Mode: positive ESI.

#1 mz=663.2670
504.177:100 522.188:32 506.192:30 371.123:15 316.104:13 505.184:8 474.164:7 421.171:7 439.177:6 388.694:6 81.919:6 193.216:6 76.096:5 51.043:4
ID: No annotation. Retention time: 322 s.

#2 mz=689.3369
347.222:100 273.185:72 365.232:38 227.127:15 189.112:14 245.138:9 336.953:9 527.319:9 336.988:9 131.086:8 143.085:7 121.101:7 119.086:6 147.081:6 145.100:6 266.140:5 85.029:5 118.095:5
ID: The ion is C33H53O15+. (p = 0.96). Retention time: 329 s.
Fragment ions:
  85.029 = C4H5O2+
  119.086 = C9H11+
  121.101 = C9H13+
  131.086 = C10H11+
  143.085 = C11H11+
  145.100 = C11H13+
  147.081 = C10H11O+
  189.112 = C9H17O4+
  227.127 = C12H19O4+
  245.138 = C12H21O5+
  273.185 = C18H25O2+
  347.222 = C21H31O4+
  365.232 = C21H33O5+

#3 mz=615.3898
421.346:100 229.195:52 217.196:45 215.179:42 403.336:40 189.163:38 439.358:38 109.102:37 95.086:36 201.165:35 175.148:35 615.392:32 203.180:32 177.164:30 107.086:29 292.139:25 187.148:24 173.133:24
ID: Level 3: related to the [M+H]+ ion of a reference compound, CC(=O)OCC1(C)C(OC(C)=O)CCC2(C)CC3CCC4=C(CC(=O)C5C4(C)CCC(OC(C)=O)C5(C)C)CC3(C)CC21, with +O (+15.9949 Da). Formula C36H54O8, [M+H]+. The formula is firmer than the structure. Retention time: 351 s.
Fragment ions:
  95.086 = C7H11+
  107.086 = C8H11+
  109.102 = C8H13+
  173.133 = C13H17+
  175.148 = C13H19+
  177.164 = C13H21+
  187.148 = C14H19+
  189.163 = C14H21+
  203.180 = C15H23+
  215.179 = C16H23+
  217.196 = C16H25+
  229.195 = C17H25+
  421.346 = C30H45O+
  439.358 = C30H47O2+
  615.392 = precursor

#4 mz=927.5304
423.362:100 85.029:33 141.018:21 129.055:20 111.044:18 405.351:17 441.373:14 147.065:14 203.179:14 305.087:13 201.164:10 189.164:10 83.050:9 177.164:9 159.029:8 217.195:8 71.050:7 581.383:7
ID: Likely formula C48H78O17 ([M+H]+, ion C48H79O17+). (p = 0.91). Retention time: 343 s.
Fragment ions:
  71.050 = C4H7O+
  83.050 = C5H7O+
  85.029 = C4H5O2+
  111.044 = C6H7O2+
  129.055 = C6H9O3+
  141.018 = C6H5O4+
  147.065 = C6H11O4+
  159.029 = C6H7O5+
  177.164 = C13H21+
  189.164 = C14H21+
  201.164 = C15H21+
  203.179 = C15H23+
  217.195 = C16H25+
  305.087 = C12H17O9+
  405.351 = C30H45+
  423.362 = C30H47O+
  441.373 = C30H49O2+
  581.383 = C36H53O6+

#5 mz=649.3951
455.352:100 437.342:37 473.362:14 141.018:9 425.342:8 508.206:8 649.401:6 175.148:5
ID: Likely formula C36H56O10 ([M+H]+, ion C36H57O10+). (p = 0.93). Retention time: 354 s.
Fragment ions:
  141.018 = C6H5O4+
  175.148 = C13H19+
  425.342 = C29H45O2+
  437.342 = C30H45O2+
  455.352 = C30H47O3+
  473.362 = C30H49O4+
  649.401 = precursor

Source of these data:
Source: Dalea mollis
Instrument: Orbitrap Fusion
Sample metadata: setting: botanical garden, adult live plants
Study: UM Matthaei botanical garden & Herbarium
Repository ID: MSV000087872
